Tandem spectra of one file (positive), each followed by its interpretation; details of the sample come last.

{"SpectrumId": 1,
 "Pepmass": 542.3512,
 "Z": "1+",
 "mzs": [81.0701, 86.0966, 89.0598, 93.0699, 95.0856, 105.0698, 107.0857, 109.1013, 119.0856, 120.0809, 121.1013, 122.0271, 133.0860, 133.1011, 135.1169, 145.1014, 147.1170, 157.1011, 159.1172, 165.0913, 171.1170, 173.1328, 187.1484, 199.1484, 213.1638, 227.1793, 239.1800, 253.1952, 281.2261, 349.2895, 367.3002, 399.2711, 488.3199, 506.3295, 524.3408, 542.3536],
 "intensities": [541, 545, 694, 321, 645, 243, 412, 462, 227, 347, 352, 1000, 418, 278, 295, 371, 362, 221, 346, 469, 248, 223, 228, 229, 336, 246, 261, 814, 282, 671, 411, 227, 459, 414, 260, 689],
 "label": ["C6H9+", "C5H12N+", "", "C7H9+", "C7H11+", "C8H9+", "C8H11+", "C8H13+", "C9H11+", "C8H10N+", "C9H13+", "C3H8NO2S+", "", "", "C10H15+", "C11H13+", "C11H15+", "C12H13+", "C12H15+", "C10H13O2+", "C13H15+", "C13H17+", "C14H19+", "C15H19+", "C16H21+", "C17H23+", "C18H23+", "C19H25+", "C21H29+", "C26H37+ (loss of C3H15NO6S)", "C26H39O+ (loss of C3H13NO5S)", "C26H39OS+ (loss of C3H13NO5)", "C29H46NO3S+ (loss of 3 H2O)", "C29H48NO4S+ (loss of 2 H2O)", "C29H50NO5S+ (loss of H2O)", "C29H52NO6S+ (precursor)"]}
Assignment: C29H52NO6S+; most likely C29H51NO6S as [M+H]+. No structure assigned. Likely class: Steroids and steroid derivatives. RT 270 s.

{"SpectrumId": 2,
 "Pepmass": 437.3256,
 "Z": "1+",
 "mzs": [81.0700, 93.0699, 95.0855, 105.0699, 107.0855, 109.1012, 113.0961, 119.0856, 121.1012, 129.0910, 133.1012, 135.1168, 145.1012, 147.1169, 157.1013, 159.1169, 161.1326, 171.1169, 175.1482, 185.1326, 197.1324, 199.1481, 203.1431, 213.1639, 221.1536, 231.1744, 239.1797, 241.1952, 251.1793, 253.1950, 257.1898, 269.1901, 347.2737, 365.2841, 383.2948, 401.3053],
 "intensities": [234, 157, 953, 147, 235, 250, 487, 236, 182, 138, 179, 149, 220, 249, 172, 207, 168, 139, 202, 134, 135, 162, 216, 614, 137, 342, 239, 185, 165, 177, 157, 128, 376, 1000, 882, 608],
 "label": ["C6H9+", "C7H9+", "C7H11+", "C8H9+", "C8H11+", "C8H13+", "C7H13O+", "C9H11+", "C9H13+", "C7H13O2+", "", "C10H15+", "C11H13+", "C11H15+", "C12H13+", "C12H15+", "C12H17+", "C13H15+", "C13H19+", "C14H17+", "C15H17+", "C15H19+", "C14H19O+", "C16H21+", "C14H21O2+", "C16H23O+", "C18H23+ (loss of C8H22O5)", "", "", "", "", "", "C26H35+ (loss of H10O5)", "C26H37O+ (loss of H8O4)", "C26H39O2+ (loss of 3 H2O)", "C26H41O3+ (loss of 2 H2O)"]}
Assignment: C26H45O5+; most likely C26H44O5 as [M+H]+. No structure assigned. Likely class: Steroids and steroid derivatives. RT 270 s.

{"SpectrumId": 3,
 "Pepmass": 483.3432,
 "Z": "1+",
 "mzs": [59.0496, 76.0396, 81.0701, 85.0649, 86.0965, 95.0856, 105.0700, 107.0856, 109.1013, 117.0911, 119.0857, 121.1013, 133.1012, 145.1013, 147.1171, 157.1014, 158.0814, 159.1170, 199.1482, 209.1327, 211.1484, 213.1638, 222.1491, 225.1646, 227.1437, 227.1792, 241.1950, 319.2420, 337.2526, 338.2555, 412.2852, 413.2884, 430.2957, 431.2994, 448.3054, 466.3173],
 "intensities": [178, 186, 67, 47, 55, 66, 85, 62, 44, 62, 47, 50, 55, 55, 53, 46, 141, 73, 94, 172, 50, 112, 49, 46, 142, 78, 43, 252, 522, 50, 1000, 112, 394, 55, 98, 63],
 "label": ["", "C2H6NO2+", "C6H9+", "C5H9O+", "", "C7H11+", "", "C8H11+", "", "", "", "C9H13+", "", "C11H13+", "C11H15+", "C12H13+", "C7H12NO3+", "C12H15+", "C15H19+", "C16H17+", "C16H19+", "C16H21+", "", "C17H21+", "C16H19O+", "C17H23+", "C18H25+", "C24H31+ (loss of C2H16N2O6)", "C24H33O+ (loss of C2H14N2O5)", "", "C26H38NO3+ (loss of H9NO3)", "", "C26H40NO4+ (loss of 2 H2O + NH3)", "", "", ""]}
Assignment: [M+NH4]+ of C26H43NO6. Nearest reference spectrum glycocholic acid, CC(CCC(O)=NCC(=O)O)C1CCC2C3C(O)CC4CC(O)CCC4(C)C3CC(O)C12C; the fit is partial, so an isomer is as likely. Belongs to Lipids and lipid-like molecules > Steroids and steroid derivatives. RT 270 s.

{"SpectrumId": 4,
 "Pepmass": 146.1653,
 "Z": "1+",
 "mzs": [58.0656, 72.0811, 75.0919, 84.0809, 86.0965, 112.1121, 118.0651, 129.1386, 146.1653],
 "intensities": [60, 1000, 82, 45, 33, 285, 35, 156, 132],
 "label": ["C3H8N+ (loss of C4H12N2)", "C4H10N+ (piece *CCCCN)", "C3H11N2+ (loss of C4H9N)", "", "", "", "", "C7H17N2+ (loss of NH3)", "C7H20N3+ (precursor)"]}
Assignment: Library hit: spermidine; C7H19N3; [M+H]+; NCCCCNCCCN. (Organonitrogen compounds). RT 271 s.

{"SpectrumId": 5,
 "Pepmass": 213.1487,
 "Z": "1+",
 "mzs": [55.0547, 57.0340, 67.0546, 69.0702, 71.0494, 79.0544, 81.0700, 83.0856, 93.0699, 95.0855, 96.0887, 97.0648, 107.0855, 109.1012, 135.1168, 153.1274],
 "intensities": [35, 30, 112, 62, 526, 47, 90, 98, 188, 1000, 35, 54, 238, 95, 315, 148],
 "label": ["", "", "C5H7+ (loss of C7H14O3)", "C5H9+ (loss of C7H12O3)", "C4H7O+ (loss of C8H14O2)", "C6H7+ (loss of C6H14O3)", "C6H9+ (loss of C6H12O3)", "C6H11+ (loss of C6H10O3)", "C7H9+ (loss of C5H12O3)", "C7H11+ (loss of C5H10O3)", "", "C6H9O+ (loss of C6H12O2)", "C8H11+ (loss of C4H10O3)", "C8H13+ (loss of C4H8O3)", "C10H15+ (loss of C2H6O3)", "C10H17O+ (loss of C2H4O2)"]}
Assignment: Ion formula C12H21O3+; adduct and structure open. RT 273 s.

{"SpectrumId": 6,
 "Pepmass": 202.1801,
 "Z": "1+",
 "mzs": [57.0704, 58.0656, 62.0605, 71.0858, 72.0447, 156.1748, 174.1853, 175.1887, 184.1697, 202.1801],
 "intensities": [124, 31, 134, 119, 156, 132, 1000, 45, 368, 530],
 "label": ["C4H9+ (loss of C7H15NO2)", "", "C2H8NO+ (loss of C9H16O)", "C5H11+ (loss of C6H13NO2)", "C3H6NO+ (loss of C8H18O)", "C10H22N+ (loss of CH2O2)", "C10H24NO+ (loss of CO)", "", "C11H22NO+ (loss of H2O)", "C11H24NO2+ (precursor)"]}
Assignment: C11H24NO2+; most likely C11H23NO2 as [M+H]+. No structure assigned. Likely class: Carboxylic acids and derivatives. RT 274 s.
Candidates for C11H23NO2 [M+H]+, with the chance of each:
- CCCCCCCCN(C=O)CCO (in silico) 0.19
- other 0.81

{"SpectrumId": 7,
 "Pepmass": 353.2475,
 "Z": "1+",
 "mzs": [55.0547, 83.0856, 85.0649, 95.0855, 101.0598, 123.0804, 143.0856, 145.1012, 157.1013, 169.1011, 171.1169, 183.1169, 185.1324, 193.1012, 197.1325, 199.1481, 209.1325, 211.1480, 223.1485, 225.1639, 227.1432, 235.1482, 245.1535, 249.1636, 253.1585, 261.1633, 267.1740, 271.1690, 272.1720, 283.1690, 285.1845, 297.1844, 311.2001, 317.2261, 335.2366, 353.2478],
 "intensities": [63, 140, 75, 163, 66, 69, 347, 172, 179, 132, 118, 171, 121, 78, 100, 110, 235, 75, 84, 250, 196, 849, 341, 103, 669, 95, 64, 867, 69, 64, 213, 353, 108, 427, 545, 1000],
 "label": ["C4H7+", "C6H11+", "C5H9O+", "C7H11+", "C5H9O2+", "C8H11O+", "C11H11+", "C11H13+", "C12H13+ (loss of C12H20O2)", "C13H13+ (loss of C11H20O2)", "C13H15+ (loss of C11H18O2)", "C14H15+ (loss of C10H18O2)", "C14H17+ (loss of C10H16O2)", "C15H13+ (loss of C9H20O2)", "C15H17+ (loss of C9H16O2)", "C15H19+ (loss of C9H14O2)", "C16H17+ (loss of C8H16O2)", "C16H19+ (loss of C8H14O2)", "C17H19+ (loss of C7H14O2)", "C17H21+ (loss of C7H12O2)", "C16H19O+ (loss of C8H14O)", "C18H19+ (loss of C6H14O2)", "C16H21O2+ (loss of C8H12)", "C19H21+ (loss of C5H12O2)", "C18H21O+ (loss of C6H12O)", "", "C19H23O+ (loss of C5H10O)", "C18H23O2+ (loss of C6H10)", "", "C19H23O2+ (loss of C5H10)", "C19H25O2+ (loss of C5H8)", "C20H25O2+ (loss of C4H8)", "C21H27O2+ (loss of C3H6)", "C24H29+ (loss of 2 H2O)", "C24H31O+ (loss of H2O)", "C24H33O2+ (precursor)"]}
Assignment: Ion formula C24H33O2+; adduct and structure open. Likely class: Steroids and steroid derivatives. RT 275 s.

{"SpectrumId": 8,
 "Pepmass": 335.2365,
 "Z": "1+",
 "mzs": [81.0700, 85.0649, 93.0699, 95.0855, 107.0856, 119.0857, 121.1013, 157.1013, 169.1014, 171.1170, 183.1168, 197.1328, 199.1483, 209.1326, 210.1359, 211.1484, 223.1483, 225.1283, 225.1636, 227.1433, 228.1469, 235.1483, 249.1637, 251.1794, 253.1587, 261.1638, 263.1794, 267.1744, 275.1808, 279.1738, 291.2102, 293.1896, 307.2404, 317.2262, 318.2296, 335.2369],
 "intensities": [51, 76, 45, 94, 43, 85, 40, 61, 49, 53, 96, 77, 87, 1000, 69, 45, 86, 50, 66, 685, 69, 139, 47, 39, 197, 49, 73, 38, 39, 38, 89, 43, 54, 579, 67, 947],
 "label": ["C6H9+", "C5H9O+", "C7H9+", "C7H11+", "C8H11+", "C9H11+", "", "C12H13+ (loss of C12H18O)", "C13H13+ (loss of C11H18O)", "C13H15+ (loss of C11H16O)", "C14H15+ (loss of C10H16O)", "C15H17+ (loss of C9H14O)", "C15H19+ (loss of C9H12O)", "C16H17+ (loss of C8H14O)", "", "C16H19+ (loss of C8H12O)", "C17H19+ (loss of C7H12O)", "C16H17O+ (loss of C8H14)", "C17H21+ (loss of C7H10O)", "C16H19O+ (loss of C8H12)", "", "C18H19+ (loss of C6H12O)", "C19H21+ (loss of C5H10O)", "", "C18H21O+ (loss of C6H10)", "C20H21+ (loss of C4H10O)", "C20H23+ (loss of C4H8O)", "", "", "", "C22H27+ (loss of C2H4O)", "C21H25O+ (loss of C3H6)", "C23H31+ (loss of CO)", "C24H29+ (loss of H2O)", "", "C24H31O+ (precursor)"]}
Assignment: Best ion formula, uncertain: C24H31O+. May be an in-source fragment of scan 7. RT 277 s.

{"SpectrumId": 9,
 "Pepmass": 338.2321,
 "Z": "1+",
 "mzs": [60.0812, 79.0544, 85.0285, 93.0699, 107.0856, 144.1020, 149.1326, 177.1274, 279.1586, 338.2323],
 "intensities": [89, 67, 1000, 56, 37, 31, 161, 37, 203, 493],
 "label": ["C3H10N+", "C6H7+", "C4H5O2+", "C7H9+", "", "", "C11H17+ (loss of C8H15NO4)", "", "C16H23O4+ (loss of C3H9N)", "C19H32NO4+ (precursor)"]}
Assignment: Level 3: CAR 12:3 | C19H31NO4 | [M+H]+. RT 277 s.

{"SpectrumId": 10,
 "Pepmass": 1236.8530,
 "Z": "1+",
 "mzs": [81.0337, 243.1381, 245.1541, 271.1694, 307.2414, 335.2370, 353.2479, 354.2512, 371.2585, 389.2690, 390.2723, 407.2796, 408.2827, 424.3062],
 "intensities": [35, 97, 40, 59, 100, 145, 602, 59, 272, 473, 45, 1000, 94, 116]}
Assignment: Unknown. RT 278 s.

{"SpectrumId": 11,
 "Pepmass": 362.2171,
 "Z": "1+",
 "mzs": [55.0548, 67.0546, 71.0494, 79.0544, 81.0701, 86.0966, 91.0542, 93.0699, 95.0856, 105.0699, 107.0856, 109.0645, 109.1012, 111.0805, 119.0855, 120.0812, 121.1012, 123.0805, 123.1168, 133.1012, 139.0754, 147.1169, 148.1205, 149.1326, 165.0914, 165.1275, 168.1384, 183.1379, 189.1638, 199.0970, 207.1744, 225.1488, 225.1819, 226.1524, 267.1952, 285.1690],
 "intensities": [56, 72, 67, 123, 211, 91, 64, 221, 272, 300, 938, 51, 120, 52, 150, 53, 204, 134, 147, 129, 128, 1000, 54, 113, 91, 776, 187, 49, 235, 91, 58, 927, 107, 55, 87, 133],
 "label": ["C4H7+", "C5H7+", "C4H7O+", "C6H7+", "C6H9+", "", "C7H7+", "C7H9+", "C7H11+", "C8H9+", "C8H11+", "C7H9O+", "C8H13+", "C7H11O+", "C9H11+", "", "C9H13+", "C8H11O+", "C9H15+", "", "C8H11O2+", "C11H15+", "", "C11H17+", "C10H13O2+ (loss of C7H19NO5)", "C11H17O+ (loss of C6H15NO6)", "C10H18NO+ (loss of C7H14O6)", "C11H19O2+ (loss of C6H13NO5)", "C14H21+ (loss of C3H11NO7)", "C10H15O4+ (loss of C7H17NO3)", "C14H23O+ (loss of C3H9NO6)", "C13H21O3+ (loss of C4H11NO4)", "", "", "C16H27O3+ (loss of CH5NO4)", "C15H25O5+ (loss of C2H7NO2)"]}
Assignment: C17H32NO7+; most likely C17H28O7 as [M+NH4]+. No structure assigned. Likely class: Carboxylic acids and derivatives. RT 279 s.

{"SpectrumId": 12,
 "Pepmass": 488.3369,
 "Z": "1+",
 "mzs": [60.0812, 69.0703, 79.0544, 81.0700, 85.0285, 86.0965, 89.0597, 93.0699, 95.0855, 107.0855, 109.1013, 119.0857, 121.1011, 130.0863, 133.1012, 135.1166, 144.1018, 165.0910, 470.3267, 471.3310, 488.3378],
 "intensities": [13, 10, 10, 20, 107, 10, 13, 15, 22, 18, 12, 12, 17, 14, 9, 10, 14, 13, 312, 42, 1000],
 "label": ["C3H10N+", "", "", "C6H9+", "C4H5O2+", "", "", "C7H9+", "C7H11+", "C8H11+", "", "", "C9H13+", "C6H12NO2+", "", "", "C7H14NO2+", "C10H13O2+", "C29H44NO4+ (loss of H2O)", "", "C29H46NO5+ (precursor)"]}
Assignment: Ion formula C29H46NO5+; adduct and structure open. RT 280 s.

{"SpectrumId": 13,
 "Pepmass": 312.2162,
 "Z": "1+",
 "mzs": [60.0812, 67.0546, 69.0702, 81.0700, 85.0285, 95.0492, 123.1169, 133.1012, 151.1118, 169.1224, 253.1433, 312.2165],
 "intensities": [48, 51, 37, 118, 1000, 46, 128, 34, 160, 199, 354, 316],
 "label": ["C3H10N+", "C5H7+", "", "C6H9+", "C4H5O2+", "C6H7O+", "C9H15+ (loss of C8H15NO4)", "", "C10H15O+ (loss of C7H15NO3)", "C10H17O2+ (loss of C7H13NO2)", "C14H21O4+ (loss of C3H9N)", "C17H30NO4+ (precursor)"]}
Assignment: [M+H]+ of CAR 10:2, C17H29NO4 (rule-based lipid annotation). RT 283 s.

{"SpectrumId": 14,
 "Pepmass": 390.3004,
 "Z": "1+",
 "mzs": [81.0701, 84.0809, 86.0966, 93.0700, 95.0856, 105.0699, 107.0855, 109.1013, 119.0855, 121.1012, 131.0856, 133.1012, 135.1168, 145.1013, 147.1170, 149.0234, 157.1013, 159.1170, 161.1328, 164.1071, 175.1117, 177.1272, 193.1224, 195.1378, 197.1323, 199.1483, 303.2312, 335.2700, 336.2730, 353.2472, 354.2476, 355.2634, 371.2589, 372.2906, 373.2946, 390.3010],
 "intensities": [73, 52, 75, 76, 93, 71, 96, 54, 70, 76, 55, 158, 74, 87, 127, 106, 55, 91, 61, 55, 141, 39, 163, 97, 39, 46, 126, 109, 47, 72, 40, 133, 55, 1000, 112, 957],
 "label": ["C6H9+", "C5H10N+", "C5H12N+", "C7H9+", "C7H11+", "C8H9+", "C8H11+", "C8H13+", "C9H11+", "C9H13+", "C10H11+", "", "C10H15+", "C11H13+", "C11H15+", "C8H5O3+", "C12H13+", "C12H15+", "C12H17+", "C10H14NO+", "C12H15O+", "", "C12H17O2+ (loss of C12H23NO)", "C12H19O2+ (loss of C12H21NO)", "", "C15H19+ (loss of C9H21NO3)", "C20H31O2+ (loss of C4H9NO)", "", "", "", "", "C24H35O2+ (loss of H2O + NH3)", "", "C24H38NO2+ (loss of H2O)", "", "C24H40NO3+ (precursor)"]}
Assignment: Ion formula C24H40NO3+; adduct and structure open. Likely class: Steroids and steroid derivatives. RT 283 s.

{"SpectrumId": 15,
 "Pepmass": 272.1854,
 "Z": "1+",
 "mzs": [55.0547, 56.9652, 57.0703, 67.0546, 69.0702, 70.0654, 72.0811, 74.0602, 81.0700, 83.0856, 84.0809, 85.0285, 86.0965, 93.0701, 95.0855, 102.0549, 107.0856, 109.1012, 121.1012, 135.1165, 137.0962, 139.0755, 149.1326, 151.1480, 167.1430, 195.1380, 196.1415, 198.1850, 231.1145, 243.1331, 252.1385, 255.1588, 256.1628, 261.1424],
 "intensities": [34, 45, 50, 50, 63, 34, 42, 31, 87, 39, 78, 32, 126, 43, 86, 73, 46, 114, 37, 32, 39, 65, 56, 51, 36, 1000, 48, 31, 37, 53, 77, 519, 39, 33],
 "label": ["", "", "C4H9+", "C5H7+", "C5H9+", "", "", "", "C6H9+ (loss of C8H17NO4)", "", "", "", "", "C7H9+ (loss of C7H17NO4)", "C7H11+ (loss of C7H15NO4)", "", "C8H11+ (loss of C6H15NO4)", "C8H13+ (loss of C6H13NO4)", "", "", "", "C8H11O2+ (loss of C6H15NO2)", "C11H17+ (loss of C3H9NO4)", "C11H19+ (loss of C3H7NO4)", "", "C12H19O2+ (loss of C2H7NO2)", "", "", "", "", "", "C14H23O4+ (loss of NH3)", "", ""]}
Assignment: Ion formula C14H26NO4+; adduct and structure open. RT 283 s.

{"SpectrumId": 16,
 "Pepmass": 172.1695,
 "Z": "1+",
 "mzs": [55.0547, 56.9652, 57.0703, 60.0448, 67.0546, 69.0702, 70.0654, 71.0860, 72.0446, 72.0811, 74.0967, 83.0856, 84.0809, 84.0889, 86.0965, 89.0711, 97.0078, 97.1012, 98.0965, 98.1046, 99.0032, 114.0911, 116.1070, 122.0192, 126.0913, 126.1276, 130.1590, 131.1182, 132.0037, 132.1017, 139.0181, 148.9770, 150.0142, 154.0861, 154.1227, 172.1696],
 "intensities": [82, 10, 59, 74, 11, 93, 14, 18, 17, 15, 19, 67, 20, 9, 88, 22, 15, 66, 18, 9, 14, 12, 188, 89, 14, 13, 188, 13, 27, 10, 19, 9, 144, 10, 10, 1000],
 "label": ["C4H7+ (loss of C6H15NO)", "", "C4H9+ (loss of C6H13NO)", "C2H6NO+ (loss of C8H16)", "C5H7+ (loss of C5H15NO)", "C5H9+ (loss of C5H13NO)", "C4H8N+ (loss of C6H14O)", "C5H11+ (loss of C5H11NO)", "C3H6NO+ (loss of C7H16)", "C4H10N+ (loss of C6H12O)", "C4H12N+ (loss of C6H10O)", "C6H11+ (loss of C4H11NO)", "C5H10N+ (loss of C5H12O)", "", "C5H12N+ (loss of C5H10O)", "", "", "C7H13+ (loss of C3H9NO)", "C6H12N+ (loss of C4H10O)", "", "", "C6H12NO+ (loss of C4H10)", "C6H14NO+ (loss of C4H8)", "", "", "C8H16N+ (loss of C2H6O)", "C8H20N+ (loss of C2H2O)", "", "", "", "", "", "", "", "", "C10H22NO+ (precursor)"]}
Assignment: C10H22NO+; most likely C10H21NO as [M+H]+. No structure assigned. RT 284 s.

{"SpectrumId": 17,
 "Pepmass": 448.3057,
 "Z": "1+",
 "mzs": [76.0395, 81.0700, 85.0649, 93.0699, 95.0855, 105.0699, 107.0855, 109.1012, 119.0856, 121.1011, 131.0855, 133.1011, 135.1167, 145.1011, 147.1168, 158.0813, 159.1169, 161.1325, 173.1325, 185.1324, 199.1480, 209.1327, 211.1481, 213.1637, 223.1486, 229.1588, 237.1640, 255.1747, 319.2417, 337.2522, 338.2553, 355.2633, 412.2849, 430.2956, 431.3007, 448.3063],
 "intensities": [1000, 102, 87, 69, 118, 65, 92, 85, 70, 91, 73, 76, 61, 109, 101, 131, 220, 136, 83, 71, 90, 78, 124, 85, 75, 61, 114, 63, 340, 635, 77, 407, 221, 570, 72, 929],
 "label": ["C2H6NO2+", "C6H9+", "C5H9O+", "C7H9+", "C7H11+", "C8H9+", "C8H11+", "C8H13+", "C9H11+", "C9H13+", "C10H11+", "", "C10H15+", "C11H13+", "C11H15+", "C7H12NO3+", "C12H15+", "C12H17+", "C13H17+", "C14H17+", "C15H19+", "C16H17+", "C16H19+", "C16H21+", "C17H19+", "C16H21O+", "C18H21+", "C18H23O+ (loss of C8H19NO4)", "C24H31+ (loss of C2H11NO5)", "C24H33O+ (loss of C2H9NO4)", "", "C24H35O2+ (loss of C2H7NO3)", "C26H38NO3+ (loss of 2 H2O)", "C26H40NO4+ (loss of H2O)", "", "C26H42NO5+ (precursor)"]}
Assignment: C26H42NO5+; most likely C26H41NO5 as [M+H]+. No structure assigned. Likely class: Steroids and steroid derivatives. RT 284 s.
Candidates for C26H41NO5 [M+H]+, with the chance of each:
- 7-oxo-glycolithocholate, CC(CCC(=O)NCC(=O)O)C1CCC2C3C(=O)CC4CC(O)CCC4(C)C3CCC12C 0.18
- CC(CCC(=O)NCC(=O)O)C1CCC2C3CC(=O)C4CC(O)CCC4(C)C3CCC12C (in silico) 0.03
- other 0.79

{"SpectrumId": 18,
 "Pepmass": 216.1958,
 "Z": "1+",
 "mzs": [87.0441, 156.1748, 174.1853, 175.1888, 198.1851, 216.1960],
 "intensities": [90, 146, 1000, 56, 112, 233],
 "label": ["C4H7O2+ (loss of C8H19N)", "C10H22N+ (loss of C2H4O2)", "C10H24NO+ (loss of C2H2O)", "", "C12H24NO+ (loss of H2O)", "C12H26NO2+ (precursor)"]}
Assignment: Ion formula C12H26NO2+; adduct and structure open. Likely class: Carboxylic acids and derivatives. RT 285 s.

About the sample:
Organism or sample type: Homo sapiens
Instrument: Q Exactive
Study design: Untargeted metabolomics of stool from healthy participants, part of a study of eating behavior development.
This injection: method: C18 RP-UHPLC, Q Exactive, positive mode; clinical group: healthy; extract: ethanol-water (9:1); material: stool
Data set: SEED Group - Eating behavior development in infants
